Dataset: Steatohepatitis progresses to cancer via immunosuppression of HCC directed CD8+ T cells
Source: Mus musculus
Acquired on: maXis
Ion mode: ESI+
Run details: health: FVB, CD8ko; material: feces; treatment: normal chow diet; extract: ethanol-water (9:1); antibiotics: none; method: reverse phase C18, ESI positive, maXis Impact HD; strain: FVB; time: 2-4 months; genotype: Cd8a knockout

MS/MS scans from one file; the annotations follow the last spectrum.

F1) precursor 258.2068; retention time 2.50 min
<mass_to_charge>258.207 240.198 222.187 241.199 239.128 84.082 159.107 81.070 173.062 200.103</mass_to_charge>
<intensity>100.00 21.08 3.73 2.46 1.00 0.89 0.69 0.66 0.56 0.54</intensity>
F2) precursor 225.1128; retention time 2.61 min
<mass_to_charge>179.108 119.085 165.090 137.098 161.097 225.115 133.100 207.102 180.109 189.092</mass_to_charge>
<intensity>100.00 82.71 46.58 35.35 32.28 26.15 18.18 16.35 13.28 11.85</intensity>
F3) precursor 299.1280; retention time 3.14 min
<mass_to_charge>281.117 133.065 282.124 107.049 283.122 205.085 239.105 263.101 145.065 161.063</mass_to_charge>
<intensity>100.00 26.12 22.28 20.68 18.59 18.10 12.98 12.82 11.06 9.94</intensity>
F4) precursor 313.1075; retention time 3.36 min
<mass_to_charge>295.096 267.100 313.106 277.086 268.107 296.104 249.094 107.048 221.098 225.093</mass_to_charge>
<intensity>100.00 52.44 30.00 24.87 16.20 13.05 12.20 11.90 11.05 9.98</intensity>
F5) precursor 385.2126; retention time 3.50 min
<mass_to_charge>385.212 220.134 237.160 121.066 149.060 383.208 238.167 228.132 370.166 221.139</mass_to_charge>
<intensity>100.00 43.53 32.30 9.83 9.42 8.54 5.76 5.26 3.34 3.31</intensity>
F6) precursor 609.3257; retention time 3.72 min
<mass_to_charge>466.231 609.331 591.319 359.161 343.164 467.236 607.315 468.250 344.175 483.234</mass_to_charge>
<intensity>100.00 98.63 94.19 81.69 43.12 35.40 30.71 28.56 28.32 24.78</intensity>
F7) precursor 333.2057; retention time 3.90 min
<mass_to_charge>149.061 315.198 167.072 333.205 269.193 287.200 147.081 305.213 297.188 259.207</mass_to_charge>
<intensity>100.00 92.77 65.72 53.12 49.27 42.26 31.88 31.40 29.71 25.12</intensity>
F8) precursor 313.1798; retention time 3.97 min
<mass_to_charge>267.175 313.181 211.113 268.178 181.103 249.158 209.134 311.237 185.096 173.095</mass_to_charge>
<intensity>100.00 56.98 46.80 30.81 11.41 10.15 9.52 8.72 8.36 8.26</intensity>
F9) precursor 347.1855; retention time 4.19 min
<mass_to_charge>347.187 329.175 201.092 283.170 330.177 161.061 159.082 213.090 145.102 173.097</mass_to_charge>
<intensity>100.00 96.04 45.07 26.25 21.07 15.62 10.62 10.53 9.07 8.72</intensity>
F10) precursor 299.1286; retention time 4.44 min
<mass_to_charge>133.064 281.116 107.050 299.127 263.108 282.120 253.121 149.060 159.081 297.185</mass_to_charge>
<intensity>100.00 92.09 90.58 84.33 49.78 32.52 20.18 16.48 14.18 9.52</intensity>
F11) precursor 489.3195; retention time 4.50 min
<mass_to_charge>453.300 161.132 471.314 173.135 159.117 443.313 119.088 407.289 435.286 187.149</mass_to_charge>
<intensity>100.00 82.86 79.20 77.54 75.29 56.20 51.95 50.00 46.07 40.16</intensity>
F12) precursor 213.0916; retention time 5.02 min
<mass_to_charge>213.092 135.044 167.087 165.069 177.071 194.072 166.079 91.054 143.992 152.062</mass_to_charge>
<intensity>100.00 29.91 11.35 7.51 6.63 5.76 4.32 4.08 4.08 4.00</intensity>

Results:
F1 (258.2068): Ion C14H28NO3+, likely [M+H]+ of C14H27NO3; structure open.
Structure candidates for C14H27NO3 [M+H]+, most likely first: CC1NC(CCCCCCCC(=O)O)CCC1O, p=21% | other, p=79%
Assigned peaks: 84.082 = C5H10N+ | 222.187 = C14H24NO+ (loss of 2 H2O) | 240.198 = C14H26NO2+ (loss of H2O) | 258.207 = precursor
F2 (225.1128): Ion formula C12H17O4+; adduct and structure open.
Assigned peaks: 119.085 = C9H11+ | 133.100 = C10H13+ (loss of C2H4O4) | 161.097 = C11H13O+ (loss of CH2O2 + H2O) | 179.108 = C11H15O2+ (loss of CH2O2) | 189.092 = C12H13O2+ (loss of 2 H2O) | 207.102 = C12H15O3+ (loss of H2O) | 225.115 = precursor
F3 (299.1280): Ion formula C18H19O4+; adduct and structure open. Confidence 1.00.
Structure candidates for C18H18O4 [M+H]+, most likely first: Enterolactone, O=C1OCC(Cc2cccc(O)c2)C1Cc1cccc(O)c1, p=34% | 5',5''-Didemethoxypinoresinol, Oc1ccc(C2OCC3C(c4ccc(O)cc4)OCC23)cc1, p=3% | other, p=63%
Assigned peaks: 107.049 = C7H7O+ | 133.065 = C9H9O+ | 145.065 = C10H9O+ | 205.085 = C12H13O3+ (loss of C6H6O) | 281.117 = C18H17O3+ (loss of H2O)
F4 (313.1075): Ion formula C18H17O5+; adduct and structure open. Confidence 1.00.
Assigned peaks: 107.048 = C7H7O+ | 221.098 = C16H13O+ (loss of C2H4O4) | 225.093 = C15H13O2+ (loss of C3H4O3) | 267.100 = C17H15O3+ (loss of CH2O2) | 277.086 = C18H13O3+ (loss of 2 H2O) | 295.096 = C18H15O4+ (loss of H2O) | 313.106 = precursor
F5 (385.2126): Ion formula C22H29N2O4+; adduct and structure open.
Assigned peaks: 121.066 = C8H9O+ | 149.060 = C9H9O2+ | 220.134 = C13H18NO2+ | 237.160 = C13H21N2O2+ | 385.212 = precursor
F6 (609.3257): Ion C33H45N4O7+, likely [M+H]+ of C33H44N4O7; structure open. Class: Tetrapyrroles and derivatives. Confidence 0.95.
Assigned peaks: 344.175 = C22H22N3O+ | 359.161 = C19H23N2O5+ | 466.231 = C26H32N3O5+ | 591.319 = C33H43N4O6+ (loss of H2O) | 609.331 = precursor
F7 (333.2057): Ion formula C20H29O4+; adduct and structure open.
Assigned peaks: 147.081 = C10H11O+ | 149.061 = C9H9O2+ | 167.072 = C9H11O3+ | 259.207 = C18H27O+ (loss of C2H2O3) | 269.193 = C19H25O+ (loss of CH2O2 + H2O) | 287.200 = C19H27O2+ (loss of CH2O2) | 305.213 = C19H29O3+ (loss of CO) | 315.198 = C20H27O3+ (loss of H2O) | 333.205 = precursor
F8 (313.1798): Ion formula C20H25O3+; adduct and structure open. Confidence 1.00.
Assigned peaks: 173.095 = C12H13O+ | 185.096 = C13H13O+ | 209.134 = C16H17+ | 211.113 = C15H15O+ | 267.175 = C19H23O+ (loss of CH2O2) | 313.181 = precursor
F9 (347.1855): Ion formula C20H27O5+; adduct and structure open.
Assigned peaks: 145.102 = C11H13+ | 159.082 = C11H11O+ | 161.061 = C10H9O2+ | 173.097 = C12H13O+ | 201.092 = C13H13O2+ | 213.090 = C14H13O2+ | 283.170 = C19H23O2+ (loss of CH2O2 + H2O) | 329.175 = C20H25O4+ (loss of H2O) | 347.187 = precursor
F10 (299.1286): [M+H]+ of C18H18O4. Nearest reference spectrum Enterolactone, O=C1OCC(Cc2cccc(O)c2)C1Cc1cccc(O)c1; the fit is partial, so an isomer is as likely. Class: Lignans, neolignans and related compounds / Furanoid lignans.
Assigned peaks: 107.050 = C7H7O+ | 133.064 = C9H9O+ | 149.060 = C9H9O2+ | 159.081 = C11H11O+ | 253.121 = C17H17O2+ (loss of CH2O2) | 263.108 = C18H15O2+ (loss of 2 H2O) | 281.116 = C18H17O3+ (loss of H2O) | 299.127 = precursor
F11 (489.3195): Ion formula C29H45O6+; adduct and structure open.
Structure candidates for C29H44O6 [M+H]+, most likely first: CC1(C)CCC2(C(=O)O)CCC3=C(CCC4C3(C)CCC3C4(C)CC(O)C(O)C3(C)C(=O)O)C2C1, p=12% | other, p=88%
Assigned peaks: 159.117 = C12H15+ | 161.132 = C12H17+ | 187.149 = C14H19+ | 443.313 = C28H43O4+ (loss of CH2O2) | 453.300 = C29H41O4+ (loss of 2 H2O) | 471.314 = C29H43O5+ (loss of H2O)
F12 (213.0916): Ion formula C14H13O2+; adduct and structure open. Confidence 0.99.
Assigned peaks: 91.054 = C7H7+ | 135.044 = C8H7O2+ (loss of C6H6) | 165.069 = C13H9+ (loss of CH4O2) | 167.087 = C13H11+ (loss of CH2O2) | 177.071 = C14H9+ (loss of 2 H2O) | 213.092 = precursor
